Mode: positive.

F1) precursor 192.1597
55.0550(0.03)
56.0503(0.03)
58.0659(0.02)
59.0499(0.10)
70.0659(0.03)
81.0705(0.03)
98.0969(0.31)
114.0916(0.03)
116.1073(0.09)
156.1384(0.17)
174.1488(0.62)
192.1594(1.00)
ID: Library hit: Triisopropanolamine; C9H21NO3; [M+H]+; CC(O)CN(CC(C)O)CC(C)O. Retention time: 1.2 min.
Fragment ions: m/z 59.0499 C3H7O+; m/z 81.0705 C6H9+; m/z 98.0969 C6H12N+; m/z 114.0916 C6H12NO+; m/z 116.1073 C6H14NO+; m/z 156.1384 C9H18NO+; m/z 174.1488 C9H20NO2+; m/z 192.1594 C9H22NO3+ (precursor)

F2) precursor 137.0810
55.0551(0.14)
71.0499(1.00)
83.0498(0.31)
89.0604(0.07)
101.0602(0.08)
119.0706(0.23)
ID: The ion is C5H13O4+. Class: Organooxygen compounds. (p = 1.00). Retention time: 0.9 min.
Fragment ions: m/z 55.0551 C4H7+; m/z 71.0499 C4H7O+; m/z 83.0498 C5H7O+; m/z 89.0604 C4H9O2+; m/z 101.0602 C5H9O2+; m/z 119.0706 C5H11O3+

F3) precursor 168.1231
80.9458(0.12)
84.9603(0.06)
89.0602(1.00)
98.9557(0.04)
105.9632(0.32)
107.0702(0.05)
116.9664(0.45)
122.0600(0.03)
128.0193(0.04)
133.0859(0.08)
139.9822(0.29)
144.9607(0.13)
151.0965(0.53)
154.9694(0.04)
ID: Ion C6H18NO4+, likely [M+NH4]+ of C6H14O4; structure open. Class: Organooxygen compounds. (p = 0.99). Retention time: 3.3 min.
Possible structures for C6H14O4 [M+NH4]+ (probability): Triethylene glycol, OCCOCCOCCO (55%); not listed (45%)
Fragment ions: m/z 89.0602 C4H9O2+; m/z 107.0702 C4H11O3+; m/z 133.0859 C6H13O3+; m/z 151.0965 C6H15O4+

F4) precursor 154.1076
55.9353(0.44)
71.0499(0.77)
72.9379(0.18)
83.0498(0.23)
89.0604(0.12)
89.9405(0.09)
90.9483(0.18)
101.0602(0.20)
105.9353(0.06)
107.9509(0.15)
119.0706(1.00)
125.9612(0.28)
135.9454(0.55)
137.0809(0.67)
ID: Ion C5H16NO4+, likely [M+NH4]+ of C5H12O4; structure open. (p = 1.00). Retention time: 0.9 min.
Possible structures for C5H12O4 [M+NH4]+ (probability): Pentaerythritol, OCC(CO)(CO)CO (49%); 2-(hydroxymethyl)butane-1,1,4-triol, OCCC(CO)C(O)O (5%); 2-Methylerythritol, CC(O)(CO)C(O)CO (5%); not listed (41%)
Fragment ions: m/z 71.0499 C4H7O+; m/z 83.0498 C5H7O+; m/z 89.0604 C4H9O2+; m/z 101.0602 C5H9O2+; m/z 119.0706 C5H11O3+; m/z 137.0809 C5H13O4+

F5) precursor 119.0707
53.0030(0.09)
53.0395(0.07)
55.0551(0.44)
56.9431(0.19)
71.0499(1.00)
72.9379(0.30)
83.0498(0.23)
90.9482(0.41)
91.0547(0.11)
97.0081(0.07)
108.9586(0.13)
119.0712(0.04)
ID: The ion is C5H11O3+. May be an in-source fragment. (p = 0.94). Retention time: 0.9 min.
Fragment ions: m/z 53.0030 C3HO+; m/z 53.0395 C4H5+; m/z 55.0551 C4H7+; m/z 71.0499 C4H7O+; m/z 83.0498 C5H7O+; m/z 119.0712 C5H11O3+ (precursor)

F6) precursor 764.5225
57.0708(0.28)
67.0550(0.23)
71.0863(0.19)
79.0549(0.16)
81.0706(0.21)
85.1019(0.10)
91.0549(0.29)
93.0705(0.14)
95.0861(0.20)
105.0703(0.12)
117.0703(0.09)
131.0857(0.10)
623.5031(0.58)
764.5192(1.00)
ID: Level 4: C43H75NO8P+. Retention time: 15.6 min.
Fragment ions: m/z 57.0708 C4H9+; m/z 67.0550 C5H7+; m/z 71.0863 C5H11+; m/z 79.0549 C6H7+; m/z 81.0706 C6H9+; m/z 85.1019 C6H13+; m/z 91.0549 C7H7+; m/z 93.0705 C7H9+; m/z 95.0861 C7H11+; m/z 105.0703 C8H9+; m/z 117.0703 C9H9+; m/z 131.0857 C10H11+; m/z 764.5192 C43H75NO8P+ (precursor)

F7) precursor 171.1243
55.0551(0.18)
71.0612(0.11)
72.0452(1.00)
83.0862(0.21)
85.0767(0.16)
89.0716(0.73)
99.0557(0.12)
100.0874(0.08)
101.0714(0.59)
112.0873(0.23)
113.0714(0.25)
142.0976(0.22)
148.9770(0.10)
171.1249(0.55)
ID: The ion is C7H15N4O+. (p = 0.94). Retention time: 0.8 min.
Fragment ions: m/z 55.0551 C4H7+; m/z 71.0612 C3H7N2+; m/z 72.0452 C3H6NO+; m/z 85.0767 C4H9N2+; m/z 89.0716 C3H9N2O+; m/z 99.0557 C4H7N2O+; m/z 100.0874 C4H10N3+; m/z 101.0714 C4H9N2O+; m/z 112.0873 C5H10N3+; m/z 113.0714 C5H9N2O+; m/z 142.0976 C6H12N3O+; m/z 171.1249 C7H15N4O+ (precursor)

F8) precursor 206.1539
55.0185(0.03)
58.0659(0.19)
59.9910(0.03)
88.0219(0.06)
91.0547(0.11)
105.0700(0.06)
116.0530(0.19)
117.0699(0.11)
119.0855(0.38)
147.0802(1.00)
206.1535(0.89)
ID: The ion is C13H20NO+. (p = 0.99). Retention time: 4.7 min.
Fragment ions: m/z 58.0659 C3H8N+; m/z 91.0547 C7H7+; m/z 105.0700 C8H9+; m/z 117.0699 C9H9+; m/z 119.0855 C9H11+; m/z 147.0802 C10H11O+; m/z 206.1535 C13H20NO+ (precursor)

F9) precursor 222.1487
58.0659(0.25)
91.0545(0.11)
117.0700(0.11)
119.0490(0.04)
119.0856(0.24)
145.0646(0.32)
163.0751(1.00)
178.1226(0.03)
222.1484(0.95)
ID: The ion is C13H20NO2+. (p = 1.00). Retention time: 4.8 min.
Fragment ions: m/z 58.0659 C3H8N+; m/z 91.0545 C7H7+; m/z 117.0700 C9H9+; m/z 119.0490 C8H7O+; m/z 119.0856 C9H11+; m/z 145.0646 C10H9O+; m/z 163.0751 C10H11O2+; m/z 222.1484 C13H20NO2+ (precursor)

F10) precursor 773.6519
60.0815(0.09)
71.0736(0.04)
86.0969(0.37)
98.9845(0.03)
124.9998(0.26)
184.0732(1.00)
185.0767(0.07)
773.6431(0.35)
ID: sphingomyelin; SM 39:1;O2; C44H89N2O6P; [M+H]+. Retention time: 13.5 min.
Fragment ions: m/z 60.0815 C3H10N+; m/z 86.0969 C5H12N+; m/z 124.9998 C2H6O4P+; m/z 184.0732 C5H15NO4P+

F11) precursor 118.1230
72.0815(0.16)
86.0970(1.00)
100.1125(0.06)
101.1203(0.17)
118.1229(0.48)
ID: The ion is C6H16NO+. (p = 1.00). Retention time: 1.4 min.
Possible structures for C6H15NO [M+H]+ (probability): N,N-diethylethanamine oxide, CC[N+]([O-])(CC)CC (10%); not listed (90%)
Fragment ions: m/z 72.0815 C4H10N+; m/z 86.0970 C5H12N+; m/z 100.1125 C6H14N+; m/z 118.1229 C6H16NO+ (precursor)

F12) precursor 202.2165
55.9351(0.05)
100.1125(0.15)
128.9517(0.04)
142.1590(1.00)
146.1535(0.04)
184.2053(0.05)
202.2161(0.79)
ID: Ion C12H28NO+, likely [M+H]+ of C12H27NO; structure open. (p = 0.95). Retention time: 5.6 min.
Possible structures for C12H27NO [M+H]+ (probability): 4-(dibutylamino)butan-2-ol, CCCCN(CCCC)CCC(C)O (in silico) (11%); not listed (89%)
Fragment ions: m/z 100.1125 C6H14N+; m/z 142.1590 C9H20N+; m/z 202.2161 C12H28NO+ (precursor)

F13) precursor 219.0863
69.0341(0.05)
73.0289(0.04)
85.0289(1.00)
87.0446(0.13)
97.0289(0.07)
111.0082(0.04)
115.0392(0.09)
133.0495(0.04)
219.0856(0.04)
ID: The ion is C9H15O6+. (p = 0.99). Retention time: 5.4 min.
Fragment ions: m/z 69.0341 C4H5O+; m/z 73.0289 C3H5O2+; m/z 85.0289 C4H5O2+; m/z 87.0446 C4H7O2+; m/z 97.0289 C5H5O2+; m/z 111.0082 C5H3O3+; m/z 115.0392 C5H7O3+; m/z 219.0856 C9H15O6+ (precursor)

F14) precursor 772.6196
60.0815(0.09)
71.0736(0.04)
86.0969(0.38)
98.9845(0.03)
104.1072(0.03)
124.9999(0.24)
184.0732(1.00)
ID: Lipid: PC O-36:2 (C44H86NO7P, [M+H]+). Retention time: 13.6 min.
Fragment ions: m/z 60.0815 C3H10N+; m/z 86.0969 C5H12N+; m/z 124.9999 C2H6O4P+; m/z 184.0732 C5H15NO4P+

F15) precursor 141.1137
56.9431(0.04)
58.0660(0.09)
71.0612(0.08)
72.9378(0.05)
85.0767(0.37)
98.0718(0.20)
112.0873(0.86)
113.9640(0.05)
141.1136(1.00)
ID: Putatively Methenamine (C6H12N4, [M+H]+): C1N2CN3CN1CN(C2)C3. Belongs to Organoheterocyclic compounds / Triazinanes. Retention time: 0.8 min.
Fragment ions: m/z 58.0660 C3H8N+; m/z 71.0612 C3H7N2+; m/z 85.0767 C4H9N2+; m/z 98.0718 C4H8N3+; m/z 112.0873 C5H10N3+; m/z 141.1136 C6H13N4+ (precursor)

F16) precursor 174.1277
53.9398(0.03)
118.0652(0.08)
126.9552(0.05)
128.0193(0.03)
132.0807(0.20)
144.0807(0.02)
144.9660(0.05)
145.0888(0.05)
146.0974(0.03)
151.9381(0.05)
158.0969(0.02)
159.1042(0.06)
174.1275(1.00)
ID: The ion is C12H16N+. (p = 1.00). Retention time: 2.4 min.
Possible structures for C12H15N [M+H]+ (probability): 2,2,4-Trimethyl-1,2-dihydroquinoline, CC1=CC(C)(C)Nc2ccccc21 (31%); not listed (69%)
Fragment ions: m/z 118.0652 C8H8N+; m/z 132.0807 C9H10N+; m/z 144.0807 C10H10N+; m/z 145.0888 C10H11N+•; m/z 146.0974 C10H12N+; m/z 158.0969 C11H12N+; m/z 159.1042 C11H13N+•; m/z 174.1275 C12H16N+ (precursor)

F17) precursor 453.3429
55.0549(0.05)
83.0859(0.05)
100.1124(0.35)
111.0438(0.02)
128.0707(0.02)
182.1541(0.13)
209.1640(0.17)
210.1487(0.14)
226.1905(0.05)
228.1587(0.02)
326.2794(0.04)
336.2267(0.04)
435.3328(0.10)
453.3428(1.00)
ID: The ion is C24H45N4O4+. Class: Lactams. (p = 0.99). Retention time: 5.1 min.
Fragment ions: m/z 55.0549 C4H7+; m/z 83.0859 C6H11+; m/z 100.1124 C6H14N+; m/z 111.0438 C6H7O2+; m/z 128.0707 C6H10NO2+; m/z 182.1541 C11H20NO+; m/z 210.1487 C12H20NO2+; m/z 435.3328 C24H43N4O3+; m/z 453.3428 C24H45N4O4+ (precursor)

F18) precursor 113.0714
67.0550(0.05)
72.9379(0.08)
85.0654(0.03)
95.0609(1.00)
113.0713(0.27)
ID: Ion C5H9N2O+, likely [M+H]+ of C5H8N2O; structure open. Class: Azoles. (p = 0.94). Retention time: 1.0 min.
Possible structures for C5H8N2O [M+H]+ (probability): OCCc1c[nH]cn1 (25%); not listed (75%)
Fragment ions: m/z 95.0609 C5H7N2+; m/z 113.0713 C5H9N2O+ (precursor)

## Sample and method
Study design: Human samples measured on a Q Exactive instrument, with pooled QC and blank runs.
Run type: blank
Method: Q Exactive
Data set: data grenoble-08-06-2020-blabla
Tags: chu
